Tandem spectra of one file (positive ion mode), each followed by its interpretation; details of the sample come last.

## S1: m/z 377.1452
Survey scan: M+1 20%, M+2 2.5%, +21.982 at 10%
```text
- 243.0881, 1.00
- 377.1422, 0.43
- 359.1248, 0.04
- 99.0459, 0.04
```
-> [M+H]+, C17H20N4O6, Cc1cc2nc3c(=O)[nH]c(=O)nc-3n(CC(O)C(O)C(O)CO)c2cc1C, Riboflavin [level 2]. Compound class: Organoheterocyclic compounds > Pteridines and derivatives. Observed at 3.3 min.
Peak formulas, by exact mass: m/z 99.0459 C5H7O2+

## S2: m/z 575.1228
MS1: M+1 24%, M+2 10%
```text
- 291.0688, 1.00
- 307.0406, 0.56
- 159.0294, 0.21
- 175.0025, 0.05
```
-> Composition C20H24KN8O10+; not identified further. This ion alone may not settle the call. Confidence 0.97. Observed at 3.4 min.

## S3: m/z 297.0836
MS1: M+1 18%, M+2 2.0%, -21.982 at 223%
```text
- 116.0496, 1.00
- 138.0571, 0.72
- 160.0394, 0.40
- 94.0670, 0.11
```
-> Composition C14H14N2NaO4+; not identified further. Class: Pyridines and derivatives. Confidence 0.99. Observed at 3.4 min.
Peak formulas, by exact mass: m/z 94.0670 C6H8N+; m/z 116.0496 C8H6N+; m/z 138.0571 C7H8NO2+

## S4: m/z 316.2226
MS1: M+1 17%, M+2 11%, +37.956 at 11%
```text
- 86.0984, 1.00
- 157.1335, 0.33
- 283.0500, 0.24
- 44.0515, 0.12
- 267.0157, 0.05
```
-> Likely formula C15H29N3O4 ([M+H]+, ion C15H30N3O4+). Confidence 0.91. Observed at 3.5 min.
Peak formulas, by exact mass: m/z 86.0984 C5H12N+; m/z 157.1335 C8H17N2O+

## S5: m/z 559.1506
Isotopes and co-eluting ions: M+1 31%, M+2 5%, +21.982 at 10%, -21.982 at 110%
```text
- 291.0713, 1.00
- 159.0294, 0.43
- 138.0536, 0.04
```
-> Composition C20H24N8NaO10+; not identified further. Confidence 0.96. Observed at 3.5 min.

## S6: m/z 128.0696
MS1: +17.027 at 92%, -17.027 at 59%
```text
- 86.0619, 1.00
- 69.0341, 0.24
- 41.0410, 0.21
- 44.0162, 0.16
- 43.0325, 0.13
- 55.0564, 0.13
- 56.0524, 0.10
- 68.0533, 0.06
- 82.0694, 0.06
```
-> Likely formula C6H9NO2 ([M+H]+, ion C6H10NO2+). Confidence 0.90. Observed at 3.5 min.
Peak formulas, by exact mass: m/z 69.0341 C4H5O+ loss of C2H5NO; m/z 86.0619 C4H8NO+ loss of C2H2O

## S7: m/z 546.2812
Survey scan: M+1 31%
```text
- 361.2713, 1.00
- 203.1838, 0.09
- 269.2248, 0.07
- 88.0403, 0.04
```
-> Composition C26H45NO9P+; not identified further. Confidence 0.99. Observed at 3.6 min.
Peak formulas, by exact mass: m/z 88.0403 C3H6NO2+

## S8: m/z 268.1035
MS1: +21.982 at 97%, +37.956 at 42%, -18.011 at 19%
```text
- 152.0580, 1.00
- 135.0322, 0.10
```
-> C10H13N5O4, seen as [M+H]+. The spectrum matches 2'-Deoxyguanosine, N=c1nc(O)c2ncn(C3CC(O)C(CO)O3)c2[nH]1 (MSI level 2). Observed at 3.6 min.
Peak formulas, by exact mass: m/z 135.0322 C5H3N4O+; m/z 152.0580 C5H6N5O+ from *n1cnc2c(O)nc(=N)[nH]c21

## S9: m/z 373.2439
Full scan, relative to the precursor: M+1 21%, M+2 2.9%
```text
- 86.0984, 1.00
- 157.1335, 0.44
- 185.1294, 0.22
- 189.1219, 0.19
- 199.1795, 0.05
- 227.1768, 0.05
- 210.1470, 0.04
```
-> Likely formula C17H32N4O5 ([M+H]+, ion C17H33N4O5+). Class: Polypeptides. Confidence 0.97. Observed at 3.6 min.
Peak formulas, by exact mass: m/z 86.0984 C5H12N+; m/z 157.1335 C8H17N2O+; m/z 185.1294 C9H17N2O2+; m/z 210.1470 C7H20N3O4+; m/z 227.1768 C12H23N2O2+

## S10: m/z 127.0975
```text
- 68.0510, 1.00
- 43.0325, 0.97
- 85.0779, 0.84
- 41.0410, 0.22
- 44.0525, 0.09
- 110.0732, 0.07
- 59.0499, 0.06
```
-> Likely formula C5H10N4 ([M+H]+, ion C5H11N4+). Class: Organonitrogen compounds. Confidence 0.98. Observed at 3.6 min.
Peak formulas, by exact mass: m/z 68.0510 C4H6N+ loss of CH5N3; m/z 85.0779 C4H9N2+ loss of CH2N2; m/z 110.0732 C5H8N3+ loss of NH3
Structure candidates for C5H10N4 [M+H]+, most likely first: 2-(3-cyanopropyl)guanidine, N#CCCCN=C(N)N: 0.41; CC1CC=NN1C(=N)N (in silico): 0.03; none of these: 0.56

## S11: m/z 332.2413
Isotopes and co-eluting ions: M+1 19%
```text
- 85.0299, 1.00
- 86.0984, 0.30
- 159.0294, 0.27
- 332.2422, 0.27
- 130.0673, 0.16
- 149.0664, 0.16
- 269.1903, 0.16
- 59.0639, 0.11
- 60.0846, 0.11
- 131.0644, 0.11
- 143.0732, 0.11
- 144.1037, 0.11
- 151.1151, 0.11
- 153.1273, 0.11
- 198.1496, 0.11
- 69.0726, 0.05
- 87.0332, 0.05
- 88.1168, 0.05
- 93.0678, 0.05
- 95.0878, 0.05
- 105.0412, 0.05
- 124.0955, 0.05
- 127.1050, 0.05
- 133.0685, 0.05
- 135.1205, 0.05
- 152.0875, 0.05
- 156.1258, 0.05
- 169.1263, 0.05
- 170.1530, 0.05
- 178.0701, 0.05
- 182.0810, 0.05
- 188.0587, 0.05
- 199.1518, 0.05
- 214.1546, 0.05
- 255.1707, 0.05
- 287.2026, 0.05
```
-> acylcarnitine; CAR 10:0;O; C17H33NO5; [M+H]+. Observed at 3.6 min.
Peak formulas, by exact mass: m/z 85.0299 C4H5O2+; m/z 86.0984 C5H12N+; m/z 95.0878 C7H11+; m/z 130.0673 C9H8N+; m/z 144.1037 C7H14NO2+; m/z 153.1273 C10H17O+; m/z 159.0294 C6H7O5+; m/z 182.0810 C9H12NO3+; m/z 198.1496 C11H20NO2+; m/z 332.2422 C17H34NO5+ (precursor)

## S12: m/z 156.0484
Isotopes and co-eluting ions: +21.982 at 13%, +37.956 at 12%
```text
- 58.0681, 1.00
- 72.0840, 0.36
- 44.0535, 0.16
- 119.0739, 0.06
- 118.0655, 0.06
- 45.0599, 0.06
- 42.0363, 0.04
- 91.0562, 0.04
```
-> Not annotated. Observed at 3.7 min.

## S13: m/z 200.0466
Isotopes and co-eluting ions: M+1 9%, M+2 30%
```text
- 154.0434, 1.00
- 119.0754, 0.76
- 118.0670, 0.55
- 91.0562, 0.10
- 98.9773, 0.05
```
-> C9H10ClNO2, seen as [M+H]+. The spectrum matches Fenclonine, NC(Cc1ccc(Cl)cc1)C(=O)O (MSI level 2). Class: Organic acids and derivatives / Carboxylic acids and derivatives. Observed at 3.7 min.
Peak formulas, by exact mass: m/z 91.0562 C7H7+ benzyl/tropylium; m/z 118.0670 C8H8N+ loss of CH3ClO2; m/z 154.0434 C8H9ClN+ loss of CH2O2

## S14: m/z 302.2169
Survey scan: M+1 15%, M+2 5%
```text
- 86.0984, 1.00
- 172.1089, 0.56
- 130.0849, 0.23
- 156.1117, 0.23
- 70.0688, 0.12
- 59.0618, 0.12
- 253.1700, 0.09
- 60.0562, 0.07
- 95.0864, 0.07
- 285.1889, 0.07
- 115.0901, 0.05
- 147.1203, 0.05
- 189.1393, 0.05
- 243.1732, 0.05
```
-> Likely formula C13H27N5O3 ([M+H]+, ion C13H28N5O3+). Class: Carboxylic acids and derivatives. Confidence 0.95. Observed at 3.7 min.
Peak formulas, by exact mass: m/z 59.0618 C2H7N2+; m/z 86.0984 C5H12N+; m/z 95.0864 C7H11+; m/z 172.1089 C7H14N3O2+; m/z 189.1393 C12H17N2+; m/z 243.1732 C12H23N2O3+ loss of CH5N3; m/z 253.1700 C12H21N4O2+ loss of CH7NO

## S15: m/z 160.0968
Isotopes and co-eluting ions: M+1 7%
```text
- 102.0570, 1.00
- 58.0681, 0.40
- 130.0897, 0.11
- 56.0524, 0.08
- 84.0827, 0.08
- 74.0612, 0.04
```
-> Composition C7H14NO3+; not identified further. Class: Carboxylic acids and derivatives. Confidence 0.98. Observed at 3.8 min.
Peak formulas, by exact mass: m/z 74.0612 C3H8NO+ loss of C4H6O2; m/z 84.0827 C5H10N+ loss of C2H4O3; m/z 102.0570 C4H8NO2+ loss of C3H6O

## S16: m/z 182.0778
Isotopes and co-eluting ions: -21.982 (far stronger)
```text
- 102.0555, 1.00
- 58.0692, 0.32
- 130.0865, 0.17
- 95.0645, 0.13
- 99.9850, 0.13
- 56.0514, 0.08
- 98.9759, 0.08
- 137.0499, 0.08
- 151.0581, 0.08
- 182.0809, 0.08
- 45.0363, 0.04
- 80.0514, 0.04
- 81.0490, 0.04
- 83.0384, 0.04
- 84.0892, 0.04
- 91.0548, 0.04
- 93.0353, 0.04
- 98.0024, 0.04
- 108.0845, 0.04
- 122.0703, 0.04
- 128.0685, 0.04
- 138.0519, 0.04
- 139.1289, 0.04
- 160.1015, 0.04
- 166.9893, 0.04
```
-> Composition C7H13NNaO3+; not identified further. This ion alone may not settle the call. Confidence 0.96. Observed at 3.8 min.
Peak formulas, by exact mass: m/z 56.0514 C3H6N+; m/z 80.0514 C5H6N+; m/z 91.0548 C7H7+ loss of H6NNaO3; m/z 93.0353 C6H5O+ loss of CH8NNaO2; m/z 102.0555 C4H8NO2+ loss of C3H5NaO; m/z 128.0685 C4H11NNaO2+ loss of C3H2O; m/z 130.0865 C6H12NO2+ loss of CHNaO; m/z 182.0809 C7H13NNaO3+ (precursor)

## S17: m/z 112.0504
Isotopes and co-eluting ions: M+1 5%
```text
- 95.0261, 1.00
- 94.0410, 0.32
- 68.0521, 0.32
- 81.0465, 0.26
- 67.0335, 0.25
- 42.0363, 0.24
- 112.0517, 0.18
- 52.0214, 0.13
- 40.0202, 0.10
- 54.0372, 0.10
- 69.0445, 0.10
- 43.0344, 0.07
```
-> Likely formula C4H5N3O ([M+H]+, ion C4H6N3O+). Class: Diazines. Confidence 0.96. Observed at 3.8 min.
Peak formulas, by exact mass: m/z 69.0445 C3H5N2+ loss of HNCO; m/z 94.0410 C4H4N3+ loss of H2O; m/z 95.0261 C4H3N2O+ loss of NH3; m/z 112.0517 C4H6N3O+ (precursor)
Structure candidates for C4H5N3O [M+H]+, most likely first: Cytosine, N=c1ccnc(O)[nH]1: 0.35; none of these: 0.65

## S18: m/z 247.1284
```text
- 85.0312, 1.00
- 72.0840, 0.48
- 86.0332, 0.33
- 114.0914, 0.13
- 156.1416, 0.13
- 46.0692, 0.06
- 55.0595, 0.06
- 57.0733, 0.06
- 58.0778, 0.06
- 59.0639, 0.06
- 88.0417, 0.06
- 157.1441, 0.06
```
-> Not annotated. Observed at 3.8 min.

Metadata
Organism or sample type: Haliotis discus hannai
Instrument: ABI Sciex 5600 TripleTOF
Study design: Juvenile Pacific abalone were acclimated at 10 °C or 30 °C for 62 days, then exposed to acute 31 °C heat stress. Hepatopancreas metabolomes were compared before and after heat exposure to study metabolic adaptation to heat.
Treatment: 31 °C acute heat for 3 hours
Material: hepatopancreas
Acclimation: 30 °C for 62 days
Method: positive ion mode, HILIC
This injection: chromatography: HILIC; Acquity UPLC BEH Amide (100 x 2.1mm, 1.7µm)
Study: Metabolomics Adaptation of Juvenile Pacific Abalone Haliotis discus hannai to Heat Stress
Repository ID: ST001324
